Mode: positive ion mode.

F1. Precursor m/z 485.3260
485.326 100 C30H45O5+ (precursor)
203.143 24 C14H19O+
187.148 22 C14H19+
95.086 17 C7H11+
467.316 16 C30H43O4+ (loss of H2O)
217.159 14 C15H21O+
205.159 12 C14H21O+
119.086 12 C9H11+
201.164 11 C15H21+
421.309 11 C29H41O2+ (loss of CH2O2 + H2O)
95.049 9 C6H7O+
403.300 8 C29H39O+ (loss of CH6O4)
189.164 7 C14H21+
449.305 7 C30H41O3+ (loss of 2 H2O)
229.159 7 C16H21O+
199.148 7 C15H19+
173.133 6 C13H17+
215.143 6 C15H19O+
175.148 6 C13H19+
231.174 6 C16H23O+
121.101 5 C9H13+
133.101 5 C10H13+
147.117 5 C11H15+
437.303 5
159.117 5 C12H15+
145.102 5 C11H13+
439.321 5
161.132 5 C12H17+
Assignment: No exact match. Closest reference: a known compound, C=C(C)C1CCC2(C(=O)O)CCC3(C)C(CCC4C5(C)CCC(=O)C(C)(C)C5C(O)CC43C)C12 ([M+H]+ 471.3469), shifted by +13.9793 (+O -H2). Likely C30H44O5, observed as [M+H]+. The link is tentative. Retention time: 315 s.

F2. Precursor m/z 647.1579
647.158 100 C28H32NaO16+ (precursor)
331.099 46 C12H20NaO9+
471.092 11
339.049 4
303.050 4 C15H11O7+
439.066 4 C20H16NaO10+
447.661 3
220.010 3
125.164 3
Assignment: C28H32NaO16+; most likely C28H32O16 as [M+Na]+. No structure assigned. Likely class: Flavonoids. Confidence 0.97. Retention time: 277 s.
Ranked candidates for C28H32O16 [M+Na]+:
  10% Isorhamnetin 3-O-neohesperidoside, COc1cc(-c2oc3cc(O)cc(O)c3c(=O)c2OC2OC(CO)C(O)C(O)C2OC2OC(C)C(O)C(O)C2O)ccc1O
  7% COc1cc(-c2oc3cc(OC4OC(COC5OC(C)C(O)C(O)C5O)C(O)C(O)C4O)cc(O)c3c(=O)c2O)ccc1O
  4% COc1cc(-c2oc3cc(O)cc(O)c3c(=O)c2OC2OC(CO)C(OC3OC(C)C(O)C(O)C3O)C(O)C2O)ccc1O
  3% isorhamnetin-3-O-rutinoside, COc1cc(-c2oc3cc(O)cc(O)c3c(=O)c2OC2OC(COC3OC(C)C(O)C(O)C3O)C(O)C(O)C2O)ccc1O
  76% other

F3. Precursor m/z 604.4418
604.442 100 C32H62NO9+ (precursor)
133.086 65
89.060 57
277.216 39 C18H29O2+
559.385 35 C30H55O9+ (loss of C2H7N)
177.112 27
447.259 22 C22H39O9+
165.091 21 C10H13O2+
57.071 20 C4H9+
233.190 15 C16H25O+
321.242 13 C20H33O3+
121.065 10 C8H9O+
87.045 9 C4H7O2+
209.117 8 C12H17O3+
221.138 6
147.081 6 C10H11O+
131.070 5 C6H11O3+
259.206 5 C18H27O+
191.106 5 C12H15O2+
175.096 4 C8H15O4+
211.133 4 C12H19O3+
403.234 3 C20H35O8+
303.233 3 C20H31O2+
235.132 3 C14H19O3+
265.166 3
515.353 3
255.160 2
167.106 2
Assignment: C32H62NO9+; most likely C32H58O9 as [M+NH4]+. No structure assigned. Likely class: Benzene and substituted derivatives. Confidence 0.96. Retention time: 492 s.
Ranked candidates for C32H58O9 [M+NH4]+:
  18% CCOCCOCCOCCOCCOCCOCCOCCOCCOc1ccc(C(C)(C)CC(C)(C)C)cc1 (in silico)
  82% other

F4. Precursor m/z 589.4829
313.274 100 C19H37O3+
259.206 92 C18H27O+
333.242 46 C21H33O3+
241.195 36 C18H25+
147.117 27 C11H15+
161.132 26 C12H17+
95.086 19 C7H11+
81.070 18 C6H9+
589.484 17 C37H65O5+ (precursor)
71.086 16 C5H11+
133.101 16 C10H13+
109.101 15 C8H13+
57.071 14 C4H9+
135.117 13 C10H15+
175.148 12 C13H19+
121.101 11 C9H13+
231.210 11 C17H27+
159.117 11 C12H15+
67.055 10 C5H7+
149.133 10 C11H17+
119.086 10 C9H11+
83.086 10 C6H11+
93.070 10 C7H9+
173.133 9 C13H17+
145.102 9 C11H13+
105.070 8 C8H9+
171.117 8 C13H15+
85.102 8 C6H13+
Assignment: C37H65O5+; most likely C37H64O5 as [M+H]+. No structure assigned. Likely class: Glycerolipids. Confidence 0.92. Retention time: 506 s.

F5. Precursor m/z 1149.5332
517.317 100 C30H45O7+
189.076 65 C8H13O5+
111.045 27 C6H7O2+
499.307 26 C30H43O6+
455.317 21 C29H43O4+
469.295 20 C29H41O5+
171.065 17 C8H11O4+
129.055 17 C6H9O3+
187.148 13 C14H19+
453.300 12 C29H41O4+
435.289 9 C29H39O3+
535.327 9
83.050 8 C5H7O+
203.144 7 C14H19O+
481.294 6 C30H41O5+
627.355 6
649.355 6
113.060 5 C6H9O2+
97.029 5 C5H5O2+
609.340 5
451.284 5 C29H39O4+
225.077 4 C11H13O5+
117.055 4
371.258 4
747.396 4
487.307 3
437.307 3
189.164 3
Assignment: C54H85O26+; most likely C54H84O26 as [M+H]+. No structure assigned. Likely class: Prenol lipids. Confidence 0.95. Retention time: 319 s.

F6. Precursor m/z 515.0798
339.047 100 C16H12NaO7+
515.078 21 C22H20NaO13+ (precursor)
334.720 11
199.022 6 C6H8NaO6+
334.758 5
509.141 4
171.980 4
82.925 4
57.084 3
51.072 3
Assignment: Composition C22H20NaO13+; not identified further. Confidence 0.93. Retention time: 294 s.
Ranked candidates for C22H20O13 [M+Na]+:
  11% COc1cc(-c2oc3cc(O)cc(O)c3c(=O)c2OC2(O)C(C(=O)O)OCC(O)C2O)ccc1O
  3% COc1ccc(-c2oc3cc(O)cc(O)c3c(=O)c2O)cc1OC1(O)C(C(=O)O)OCC(O)C1O
  86% other

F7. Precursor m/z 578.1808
167.034 100 C8H7O4+
271.097 50
233.059 14
179.048 9 C5H11N2O3S+
308.091 4
503.148 4
131.049 3
234.059 3
162.022 3
229.086 3
267.080 3
Assignment: C26H32N3O10S+; most likely C26H31N3O10S as [M+H]+. No structure assigned. Likely class: Carboxylic acids and derivatives. Confidence 0.99. Retention time: 308 s.
Ranked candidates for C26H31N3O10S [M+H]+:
  13% COc1cc(O)cc(O)c1C(=O)CC(SCC(NC(=O)CCC(N)C(=O)O)C(=O)NCC(=O)O)c1ccccc1 (in silico)
  87% other

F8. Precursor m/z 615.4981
615.498 100 C39H67O5+ (precursor)
337.274 18 C21H37O3+
261.221 17 C18H29O+
597.489 15 C39H65O4+ (loss of H2O)
95.086 15 C7H11+
335.258 14 C21H35O3+
81.071 12 C6H9+
109.101 11 C8H13+
121.101 9 C9H13+
147.117 8 C11H15+
135.117 8 C10H15+
259.206 8 C18H27O+
523.450 7 C36H59O2+ (loss of C3H8O3)
339.289 7 C21H39O3+
133.101 7 C10H13+
67.055 6 C5H7+
93.070 6 C7H9+
159.117 6 C12H15+
83.086 6 C6H11+
149.133 6 C11H17+
97.102 6 C7H13+
107.086 6 C8H11+
161.133 6 C12H17+
173.132 5 C13H17+
69.071 5 C5H9+
333.243 5 C21H33O3+
119.086 5 C9H11+
123.117 4 C9H15+
Assignment: C39H67O5+; most likely C39H66O5 as [M+H]+. No structure assigned. Likely class: Glycerolipids. Confidence 0.96. Retention time: 502 s.

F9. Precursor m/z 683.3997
455.315 100 C29H43O4+
485.325 91 C30H45O5+
503.337 42 C30H47O6+
203.143 24 C14H19O+
467.317 20
187.148 16 C14H19+
334.704 14
334.739 14
421.310 12
95.086 11 C7H11+
449.306 10
670.554 10
82.918 9
217.159 8 C15H21O+
215.142 8
231.172 7
456.006 7
117.137 6
98.048 6
77.068 6
50.994 5
Assignment: C36H59O12+; most likely C36H58O12 as [M+H]+. No structure assigned. Confidence 0.96. Retention time: 315 s.

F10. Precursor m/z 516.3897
516.390 100 C28H54NO7+ (precursor)
359.206 65 C18H31O7+
471.332 47 C26H47O7+ (loss of C2H7N)
133.086 42
89.060 35
277.216 23 C18H29O2+
165.091 21 C10H13O2+
177.112 16
121.065 12 C8H9O+
57.071 10 C4H9+
209.117 10 C12H17O3+
262.253 7 C18H32N+
233.190 7 C16H25O+
271.153 6 C14H23O5+
321.242 4
315.180 3 C16H27O6+
221.138 3
87.045 3 C4H7O2+
147.080 3 C10H11O+
253.143 3 C14H21O4+
131.070 2
167.106 2
259.205 1
191.107 1
211.133 1
Assignment: C28H54NO7+; most likely C28H50O7 as [M+NH4]+. No structure assigned. Confidence 0.92. Retention time: 494 s.

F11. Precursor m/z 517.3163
187.148 100 C14H19+
203.143 63 C14H19O+
455.315 47 C29H43O4+ (loss of CH2O3)
469.296 44 C29H41O5+ (loss of CH4O2)
435.290 31 C29H39O3+ (loss of CH6O4)
517.318 28 C30H45O7+ (precursor)
499.306 27 C30H43O6+ (loss of H2O)
201.164 26 C15H21+
453.299 25 C29H41O4+ (loss of CH2O2 + H2O)
407.296 23 C28H39O2+
199.148 18 C15H19+
205.159 16 C14H21O+
213.165 16 C16H21+
217.159 16 C15H21O+
185.132 15 C14H17+
417.279 14 C29H37O2+
389.284 13 C28H37O+
481.295 13 C30H41O5+ (loss of 2 H2O)
233.154 12 C15H21O2+
463.285 11 C30H39O4+ (loss of 3 H2O)
353.248 11 C24H33O2+
309.258 11 C23H33+
95.086 11 C7H11+
119.086 11 C9H11+
405.280 11 C28H37O2+
163.039 10 C9H7O3+
189.164 10 C14H21+
173.133 10 C13H17+
Assignment: Composition C30H45O7+; not identified further. Confidence 1.00. Retention time: 328 s.

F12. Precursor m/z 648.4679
648.466 100 C34H66NO10+ (precursor)
89.060 55
133.086 54
277.216 31 C18H29O2+
177.112 23
603.411 17 C32H59O10+ (loss of C2H7N)
57.071 15 C4H9+
165.091 14 C10H13O2+
233.190 13 C16H25O+
491.285 10 C24H43O10+
87.045 10 C4H7O2+
321.243 7 C20H33O3+
121.065 7 C8H9O+
209.117 7 C12H17O3+
131.070 6 C6H11O3+
175.096 6 C8H15O4+
221.138 5
147.080 4 C10H11O+
259.204 4
335.182 3
336.187 3
303.230 3
235.134 3 C14H19O3+
191.106 3
279.158 3
277.186 3
167.106 2
253.144 2 C14H21O4+
Assignment: C34H66NO10+; most likely C34H62O10 as [M+NH4]+. No structure assigned. Likely class: Benzene and substituted derivatives. Confidence 0.95. Retention time: 491 s.
Ranked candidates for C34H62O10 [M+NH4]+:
  19% CCOCCOCCOCCOCCOCCOCCOCCOCCOCCOc1ccc(C(C)(C)CC(C)(C)C)cc1 (in silico)
  81% other

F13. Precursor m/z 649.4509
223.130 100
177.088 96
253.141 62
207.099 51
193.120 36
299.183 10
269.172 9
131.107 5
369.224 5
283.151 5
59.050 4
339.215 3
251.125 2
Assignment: No confident match or formula. Retention time: 457 s.

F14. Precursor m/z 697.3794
455.315 100 C29H43O4+
485.325 83 C30H45O5+
503.336 39 C30H47O6+
203.143 17 C14H19O+
187.148 15 C14H19+
467.316 15 C30H43O4+
421.310 11 C29H41O2+
403.299 10
423.324 10 C29H43O2+
449.302 9
217.159 9 C15H21O+
191.142 7 C13H19O+
213.164 7 C16H21+
229.159 7 C16H21O+
201.164 7 C15H21+
431.294 6
205.158 6 C14H21O+
439.320 6 C29H43O3+
141.019 5 C6H5O4+
405.320 5 C22H45O6+
538.826 5
199.149 5 C15H19+
534.801 5
161.133 5 C12H17+
145.101 5 C11H13+
335.118 4 C10H23O12+
163.149 4
104.992 4
Assignment: C36H57O13+; most likely C36H56O13 as [M+H]+. No structure assigned. Likely class: Steroids and steroid derivatives. Confidence 0.98. Retention time: 323 s.

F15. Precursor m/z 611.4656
611.466 100 C39H63O5+ (precursor)
335.259 15 C21H35O3+
259.206 14 C18H27O+
333.242 9 C21H33O3+
593.456 9 C39H61O4+ (loss of H2O)
147.117 6 C11H15+
95.086 6 C7H11+
241.196 6 C18H25+
133.102 5 C10H13+
161.132 5 C12H17+
121.101 5 C9H13+
519.417 5 C36H55O2+ (loss of C3H8O3)
159.117 5 C12H15+
135.117 5 C10H15+
109.102 5 C8H13+
551.284 5
145.102 4 C11H13+
107.086 4 C8H11+
93.070 4 C7H9+
261.221 4 C18H29O+
119.085 4 C9H11+
149.132 3 C11H17+
175.149 3 C13H19+
173.133 3 C13H17+
537.429 3 C36H57O3+ (loss of C3H6O2)
105.070 3 C8H9+
131.086 3 C10H11+
593.269 3
Assignment: Composition C39H63O5+; not identified further. Confidence 0.99. Retention time: 481 s.

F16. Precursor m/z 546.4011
133.086 100
89.060 83
291.232 48 C19H31O2+
71.086 30 C5H11+
403.231 27 C20H35O8+
529.374 24 C29H53O8+ (loss of NH3)
165.091 23 C10H13O2+
209.117 21 C12H17O3+
177.112 21
247.206 20 C17H27O+
121.066 19 C8H9O+
85.102 19 C6H13+
57.071 9 C4H9+
147.080 9 C10H11O+
254.258 9
369.832 8
139.978 7
93.960 6
51.015 5
Assignment: Level 3: related to the [M+NH4]+ ion of Nonoxynol-9, CCCCCCCCCc1ccc(OCCOCCOCCOCCOCCOCCOCCOCCOCCO)cc1, with -C4H8O2 (-88.0524 Da). That gives C29H52O8 ([M+NH4]+). The link is tentative. Retention time: 439 s.

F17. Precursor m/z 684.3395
356.197 100 C20H26N3O3+
70.066 45 C4H8N+
146.060 39 C9H8NO+
293.129 36 C18H17N2O2+
183.149 33 C10H19N2O+
571.257 33
684.335 32 C38H46N5O7+ (precursor)
120.081 30 C8H10N+
211.144 21 C11H19N2O2+
334.697 18
334.736 14
474.201 13
502.197 13 C28H28N3O6+
312.206 13 C19H26N3O+
282.110 12
216.125 10 C11H14N5+
359.030 10
86.097 10 C5H12N+
265.134 10 C17H17N2O+
543.262 10 C31H35N4O5+
355.131 8
125.071 8 C6H9N2O+
309.123 8 C18H17N2O3+
217.133 8 C13H17N2O+
172.112 7 C12H14N+
258.150 6 C16H20NO2+
77.954 6
195.102 6 C11H15O3+
Assignment: C38H46N5O7+; most likely C38H45N5O7 as [M+H]+. No structure assigned. Confidence 0.94. Retention time: 300 s.

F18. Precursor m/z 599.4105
599.409 100 C40H55O4+ (precursor)
507.347 85 C33H47O4+ (loss of C7H8)
221.153 61 C14H21O2+
121.101 30 C9H13+
165.091 29 C10H13O2+
233.154 28 C15H21O2+
334.901 20
207.138 15 C13H19O2+
281.191 15 C20H25O+
107.086 14 C8H11+
143.086 14 C11H11+
81.070 14 C6H9+
119.086 13 C9H11+
145.101 13 C11H13+
157.101 13 C12H13+
167.107 12 C10H15O2+
203.143 12 C14H19O+
171.117 12 C13H15+
133.101 10 C10H13+
169.102 10 C13H13+
207.118 10 C16H15+
93.071 10 C7H9+
183.117 10 C14H15+
159.117 10 C12H15+
95.086 10 C7H11+
223.149 10 C17H19+
581.405 9
109.102 9 C8H13+
Assignment: Composition C40H55O4+; not identified further. Likely class: Prenol lipids. Confidence 0.95. Retention time: 437 s.

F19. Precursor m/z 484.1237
314.065 100 C16H12NO6+
484.126 37 C24H22NO10+ (precursor)
270.077 36 C15H12NO4+
466.115 32 C24H20NO9+ (loss of H2O)
422.122 29 C23H20NO7+ (loss of CH2O3)
272.092 16 C15H14NO4+
326.065 12 C17H12NO6+
334.676 9
268.061 8 C15H10NO4+
334.708 8
123.045 8 C7H7O2+
438.119 7 C23H20NO8+ (loss of CH2O2)
156.932 4
65.938 4
58.931 4
54.022 4
Assignment: Formula only (level 4): ion C24H22NO10+; adduct uncertain. Retention time: 225 s.

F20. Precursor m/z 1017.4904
171.065 100 C8H11O4+
189.076 64 C8H13O5+
517.316 45 C30H45O7+
85.029 34 C4H5O2+
111.044 25 C6H7O2+
83.050 14 C5H7O+
499.304 13 C30H43O6+
455.316 11 C29H43O4+
129.055 10 C6H9O3+
469.295 10 C29H41O5+
334.710 9
187.148 9 C14H19+
453.301 7 C29H41O4+
127.039 7 C6H7O3+
97.029 6 C5H5O2+
435.291 6 C29H39O3+
203.143 6 C14H19O+
261.096 6 C11H17O7+
746.272 5
487.305 5 C29H43O6+
243.087 4 C11H15O6+
481.299 4 C23H45O10+
407.293 4
233.154 3
201.164 3
73.029 3
303.106 3
535.324 2
Assignment: C49H77O22+; most likely C49H76O22 as [M+H]+. No structure assigned. Likely class: Prenol lipids. Confidence 0.91. Retention time: 327 s.

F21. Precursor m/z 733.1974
425.087 100 C22H17O9+
299.055 49 C16H11O6+
587.140 27 C28H27O14+
407.075 16 C22H15O8+
85.029 16 C4H5O2+
271.061 8 C15H11O5+
287.055 7 C15H11O6+
71.050 5 C4H7O+
259.060 5 C14H11O5+
139.039 5 C7H7O3+
427.102 4 C22H19O9+
247.059 3
275.055 3
461.110 3
301.071 3
463.747 2
376.273 2
Assignment: C34H37O18+; most likely C34H36O18 as [M+H]+. No structure assigned. Confidence 0.71. Retention time: 242 s.

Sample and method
Source: Elettaria cardamomum
Mass spectrometer: Orbitrap Fusion
Setting: botanical garden, adult live plants
Material: stem
Title: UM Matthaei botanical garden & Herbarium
